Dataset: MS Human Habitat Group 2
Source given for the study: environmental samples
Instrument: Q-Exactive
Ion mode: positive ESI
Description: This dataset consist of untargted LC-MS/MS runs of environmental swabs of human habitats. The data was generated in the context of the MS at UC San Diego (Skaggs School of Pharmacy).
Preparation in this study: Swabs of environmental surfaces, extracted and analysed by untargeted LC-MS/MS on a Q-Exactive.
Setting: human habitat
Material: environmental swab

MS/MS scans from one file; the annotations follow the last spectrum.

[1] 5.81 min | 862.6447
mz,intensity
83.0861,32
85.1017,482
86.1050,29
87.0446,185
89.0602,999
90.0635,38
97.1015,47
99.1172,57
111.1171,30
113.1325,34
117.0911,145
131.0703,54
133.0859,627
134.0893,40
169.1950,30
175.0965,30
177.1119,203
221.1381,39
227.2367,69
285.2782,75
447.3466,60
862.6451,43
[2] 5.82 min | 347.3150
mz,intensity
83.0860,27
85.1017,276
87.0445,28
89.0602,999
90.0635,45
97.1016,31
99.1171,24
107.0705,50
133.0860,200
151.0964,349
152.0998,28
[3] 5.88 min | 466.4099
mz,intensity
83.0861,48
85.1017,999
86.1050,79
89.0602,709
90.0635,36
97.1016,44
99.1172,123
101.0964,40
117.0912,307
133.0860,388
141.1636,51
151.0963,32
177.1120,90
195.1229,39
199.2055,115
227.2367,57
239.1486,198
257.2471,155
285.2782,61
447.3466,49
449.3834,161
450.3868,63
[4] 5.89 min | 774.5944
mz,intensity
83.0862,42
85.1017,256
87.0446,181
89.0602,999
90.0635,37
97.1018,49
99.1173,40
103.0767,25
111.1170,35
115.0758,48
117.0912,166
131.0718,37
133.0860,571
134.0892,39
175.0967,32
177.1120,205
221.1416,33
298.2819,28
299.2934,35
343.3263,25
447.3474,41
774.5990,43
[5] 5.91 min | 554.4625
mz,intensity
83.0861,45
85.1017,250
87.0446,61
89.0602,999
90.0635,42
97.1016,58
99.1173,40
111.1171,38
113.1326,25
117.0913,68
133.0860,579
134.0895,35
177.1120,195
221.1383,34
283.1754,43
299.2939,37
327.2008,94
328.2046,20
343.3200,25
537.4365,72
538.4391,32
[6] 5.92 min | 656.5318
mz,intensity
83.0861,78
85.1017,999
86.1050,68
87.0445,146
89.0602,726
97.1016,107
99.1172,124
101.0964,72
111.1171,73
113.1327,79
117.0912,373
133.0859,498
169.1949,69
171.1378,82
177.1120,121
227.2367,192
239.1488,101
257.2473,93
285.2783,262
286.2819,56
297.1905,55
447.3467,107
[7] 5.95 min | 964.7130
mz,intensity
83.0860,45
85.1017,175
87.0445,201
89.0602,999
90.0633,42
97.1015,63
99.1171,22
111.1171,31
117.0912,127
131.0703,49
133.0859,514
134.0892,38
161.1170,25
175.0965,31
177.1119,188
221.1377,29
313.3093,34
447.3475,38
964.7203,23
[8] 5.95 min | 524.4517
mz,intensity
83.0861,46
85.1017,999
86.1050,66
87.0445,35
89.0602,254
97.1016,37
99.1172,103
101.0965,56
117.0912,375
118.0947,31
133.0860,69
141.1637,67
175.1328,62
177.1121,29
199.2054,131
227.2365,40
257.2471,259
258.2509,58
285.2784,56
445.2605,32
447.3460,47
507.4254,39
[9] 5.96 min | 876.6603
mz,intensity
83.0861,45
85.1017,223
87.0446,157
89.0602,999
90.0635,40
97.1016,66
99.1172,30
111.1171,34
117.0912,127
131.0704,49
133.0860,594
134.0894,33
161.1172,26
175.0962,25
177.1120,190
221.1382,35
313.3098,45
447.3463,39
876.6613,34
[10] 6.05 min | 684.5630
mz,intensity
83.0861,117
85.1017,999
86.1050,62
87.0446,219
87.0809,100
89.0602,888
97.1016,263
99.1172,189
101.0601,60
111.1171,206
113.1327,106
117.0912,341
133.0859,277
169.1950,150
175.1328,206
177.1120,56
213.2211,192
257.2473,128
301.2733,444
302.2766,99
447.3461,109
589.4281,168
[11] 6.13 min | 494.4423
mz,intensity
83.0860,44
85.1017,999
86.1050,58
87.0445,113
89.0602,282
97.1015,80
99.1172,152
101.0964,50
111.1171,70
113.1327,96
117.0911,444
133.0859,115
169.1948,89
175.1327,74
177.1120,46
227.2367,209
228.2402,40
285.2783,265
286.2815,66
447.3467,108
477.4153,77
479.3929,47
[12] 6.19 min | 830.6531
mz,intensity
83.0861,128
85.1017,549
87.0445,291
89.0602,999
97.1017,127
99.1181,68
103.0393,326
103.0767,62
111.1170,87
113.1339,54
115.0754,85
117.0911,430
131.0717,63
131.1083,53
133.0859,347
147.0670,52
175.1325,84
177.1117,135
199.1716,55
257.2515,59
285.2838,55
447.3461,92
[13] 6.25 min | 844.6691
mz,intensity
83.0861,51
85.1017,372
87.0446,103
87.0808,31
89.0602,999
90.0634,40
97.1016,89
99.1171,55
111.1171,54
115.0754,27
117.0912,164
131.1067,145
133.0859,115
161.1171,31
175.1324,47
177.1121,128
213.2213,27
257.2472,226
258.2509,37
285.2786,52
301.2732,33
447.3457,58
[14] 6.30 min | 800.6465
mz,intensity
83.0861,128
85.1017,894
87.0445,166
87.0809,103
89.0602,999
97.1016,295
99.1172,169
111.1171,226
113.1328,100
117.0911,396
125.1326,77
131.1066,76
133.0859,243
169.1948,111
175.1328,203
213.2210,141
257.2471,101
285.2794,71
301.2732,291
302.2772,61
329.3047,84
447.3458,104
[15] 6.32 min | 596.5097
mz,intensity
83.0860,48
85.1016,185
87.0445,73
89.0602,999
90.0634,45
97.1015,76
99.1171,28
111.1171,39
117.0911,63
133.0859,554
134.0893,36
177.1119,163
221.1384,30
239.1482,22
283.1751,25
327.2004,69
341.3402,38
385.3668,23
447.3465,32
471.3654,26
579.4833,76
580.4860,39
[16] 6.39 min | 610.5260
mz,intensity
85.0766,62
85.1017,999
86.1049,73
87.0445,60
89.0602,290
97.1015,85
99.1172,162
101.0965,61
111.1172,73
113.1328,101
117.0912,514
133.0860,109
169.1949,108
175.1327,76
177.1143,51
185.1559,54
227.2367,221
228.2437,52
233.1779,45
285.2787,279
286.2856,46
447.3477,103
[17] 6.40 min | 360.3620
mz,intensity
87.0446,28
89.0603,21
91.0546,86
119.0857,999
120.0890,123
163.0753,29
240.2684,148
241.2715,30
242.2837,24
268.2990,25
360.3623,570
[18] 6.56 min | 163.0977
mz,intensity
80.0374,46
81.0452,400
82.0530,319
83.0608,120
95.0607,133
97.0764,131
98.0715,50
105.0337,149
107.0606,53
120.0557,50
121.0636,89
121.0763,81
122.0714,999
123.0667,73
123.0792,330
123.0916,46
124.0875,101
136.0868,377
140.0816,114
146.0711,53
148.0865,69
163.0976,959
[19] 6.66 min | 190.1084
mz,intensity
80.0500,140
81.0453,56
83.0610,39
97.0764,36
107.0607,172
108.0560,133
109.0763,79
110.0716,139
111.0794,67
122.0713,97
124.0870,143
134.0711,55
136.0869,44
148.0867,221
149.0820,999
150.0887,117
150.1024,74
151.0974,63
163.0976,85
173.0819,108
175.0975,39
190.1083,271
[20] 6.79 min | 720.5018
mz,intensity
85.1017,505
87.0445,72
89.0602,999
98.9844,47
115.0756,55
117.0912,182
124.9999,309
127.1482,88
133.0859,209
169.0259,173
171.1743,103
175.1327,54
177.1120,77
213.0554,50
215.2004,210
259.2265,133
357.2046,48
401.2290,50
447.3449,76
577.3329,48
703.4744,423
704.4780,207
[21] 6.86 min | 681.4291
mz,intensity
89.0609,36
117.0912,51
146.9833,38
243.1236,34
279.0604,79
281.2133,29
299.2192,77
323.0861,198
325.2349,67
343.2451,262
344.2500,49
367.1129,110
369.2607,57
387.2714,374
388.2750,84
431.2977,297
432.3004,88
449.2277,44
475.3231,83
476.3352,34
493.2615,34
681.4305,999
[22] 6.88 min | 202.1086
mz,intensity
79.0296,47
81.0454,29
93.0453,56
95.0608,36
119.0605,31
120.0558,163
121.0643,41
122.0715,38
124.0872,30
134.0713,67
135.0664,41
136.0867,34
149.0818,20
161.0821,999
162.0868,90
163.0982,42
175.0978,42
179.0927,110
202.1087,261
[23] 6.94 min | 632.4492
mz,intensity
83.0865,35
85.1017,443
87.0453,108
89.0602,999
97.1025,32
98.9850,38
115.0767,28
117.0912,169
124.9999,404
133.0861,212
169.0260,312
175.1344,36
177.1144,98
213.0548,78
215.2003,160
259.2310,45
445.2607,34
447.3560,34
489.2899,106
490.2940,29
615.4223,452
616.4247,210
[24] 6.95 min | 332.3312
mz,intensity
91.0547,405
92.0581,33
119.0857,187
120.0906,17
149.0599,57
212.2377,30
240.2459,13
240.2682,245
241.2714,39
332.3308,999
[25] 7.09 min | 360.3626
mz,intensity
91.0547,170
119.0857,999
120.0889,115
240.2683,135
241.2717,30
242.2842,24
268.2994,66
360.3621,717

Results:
1 (862.6447): Likely formula C43H88O15 ([M+NH4]+, ion C43H92NO15+). Class: Organooxygen compounds.
Structure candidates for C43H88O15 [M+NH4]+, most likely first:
  CCCCCCCCCCCCCCCOCCOCCOCCOCCOCCOCCOCCOCCOCCOCCOCCOCCOCCOCCO 30%
  other 70%
2 (347.3150): Ion formula C20H43O4+; adduct and structure open.
3 (466.4099): Likely formula C25H52O6 ([M+NH4]+, ion C25H56NO6+).
Structure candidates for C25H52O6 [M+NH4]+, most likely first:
  CCCCCCCCCCOCC(C)OCC(C)OCC(C)OCC(C)OCC(C)O (in silico) 19%
  CCCCCCCCCCOC(C)COC(C)COC(C)COC(C)COC(C)CO 4%
  other 77%
4 (774.5944): Likely formula C39H80O13 ([M+NH4]+, ion C39H84NO13+).
Structure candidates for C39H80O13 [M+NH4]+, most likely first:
  CCCCCCCCCCCCCCCOCCOCCOCCOCCOCCOCCOCCOCCOCCOCCOCCOCCO 49%
  other 51%
5 (554.4625): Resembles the [M+NH4]+ spectrum of Polidocanol (CCCCCCCCCCCCOCCOCCOCCOCCOCCOCCOCCOCCOCCO, m/z 600.4681); the precursor differs by -CH2O2. Likely C29H60O8, observed as [M+NH4]+. The scaffold is a hypothesis.
6 (656.5318): Likely formula C34H70O10 ([M+NH4]+, ion C34H74NO10+).
Structure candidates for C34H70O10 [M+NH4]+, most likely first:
  CCCCCCCCCCOCC(C)OCC(C)OCC(C)OCC(C)OCC(C)OCC(C)OCCOCCOCCO (in silico) 21%
  other 79%
7 (964.7130): Likely formula C48H98O17 ([M+NH4]+, ion C48H102NO17+).
Structure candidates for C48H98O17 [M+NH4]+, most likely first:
  CCCCCCCCCCCCCCCCOCCOCCOCCOCCOCCOCCOCCOCCOCCOCCOCCOCCOCCOCCOCCOCCO 30%
  other 70%
8 (524.4517): Likely formula C28H58O7 ([M+NH4]+, ion C28H62NO7+).
Structure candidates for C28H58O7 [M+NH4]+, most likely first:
  CCCCCCCCCCOCC(C)OCC(C)OCC(C)OCC(C)OCC(C)OCC(C)O (in silico) 22%
  other 78%
9 (876.6603): Likely formula C44H90O15 ([M+NH4]+, ion C44H94NO15+). Class: Organooxygen compounds.
Structure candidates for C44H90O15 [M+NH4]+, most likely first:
  CCCCCCCCCCCCCCCCOCCOCCOCCOCCOCCOCCOCCOCCOCCOCCOCCOCCOCCOCCO 43%
  other 57%
10 (684.5630): Likely formula C36H74O10 ([M+NH4]+, ion C36H78NO10+).
11 (494.4423): Likely formula C27H56O6 ([M+NH4]+, ion C27H60NO6+).
Structure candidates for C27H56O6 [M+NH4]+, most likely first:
  CCCCCCCCCCCCOCC(C)OCC(C)OCC(C)OCC(C)OCC(C)O (in silico) 20%
  CCCCCCCCCCCCOC(C)COC(C)COC(C)COC(C)COC(C)CO 7%
  other 73%
12 (830.6531): Likely formula C43H88O13 ([M+NH4]+, ion C43H92NO13+).
13 (844.6691): Likely formula C44H90O13 ([M+NH4]+, ion C44H94NO13+).
Structure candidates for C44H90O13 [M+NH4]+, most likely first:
  CCCCCCCCCCCCCCOCC(C)OCC(C)OCC(C)OCC(C)OCC(C)OCC(C)OCCOCCOCCOCCOCCOCCO 11%
  other 89%
14 (800.6465): Likely formula C42H86O12 ([M+NH4]+, ion C42H90NO12+).
Structure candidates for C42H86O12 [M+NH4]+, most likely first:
  CCCCCCCCCCCCCCOCC(C)OCC(C)OCC(C)OCC(C)OCC(C)OCC(C)OCCOCCOCCOCCOCCO 25%
  other 75%
15 (596.5097): Likely formula C32H66O8 ([M+NH4]+, ion C32H70NO8+).
Structure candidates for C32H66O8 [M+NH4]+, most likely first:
  CCCCCCCCCCCCCCCCCCOCCOCCOCCOCCOCCOCCOCCO 51%
  other 49%
16 (610.5260): Likely formula C33H68O8 ([M+NH4]+, ion C33H72NO8+). Class: Organooxygen compounds.
Structure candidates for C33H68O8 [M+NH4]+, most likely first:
  CCCCCCCCCCCCOCC(C)OCC(C)OCC(C)OCC(C)OCC(C)OCC(C)OCC(C)O (in silico) 20%
  other 80%
17 (360.3620): Ion formula C25H46N+; adduct and structure open.
18 (163.0977): Ion formula C8H11N4+; adduct and structure open.
19 (190.1084): Ion formula C9H12N5+; adduct and structure open.
20 (720.5018): Level 4: C39H71NO9 | [M+Na]+.
21 (681.4291): Unassigned.
22 (202.1086): Ion formula C10H12N5+; adduct and structure open.
23 (632.4492): Likely formula C30H63O10P ([M+NH4]+, ion C30H67NO10P+).
Structure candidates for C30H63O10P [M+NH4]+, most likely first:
  bis[2-[2-(2-nonoxyethoxy)ethoxy]ethyl] hydrogen phosphate, CCCCCCCCCOCCOCCOCCOP(=O)(O)OCCOCCOCCOCCCCCCCCC 30%
  CCCCCCCCCOCCOCCOCCOCCOCCOCCOP(=O)(O)OCCCCCCCCC (in silico) 5%
  other 65%
24 (332.3312): Ion formula C23H42N+; adduct and structure open. Class: Benzene and substituted derivatives.
25 (360.3626): Ion formula C25H46N+; adduct and structure open. Class: Benzene and substituted derivatives.
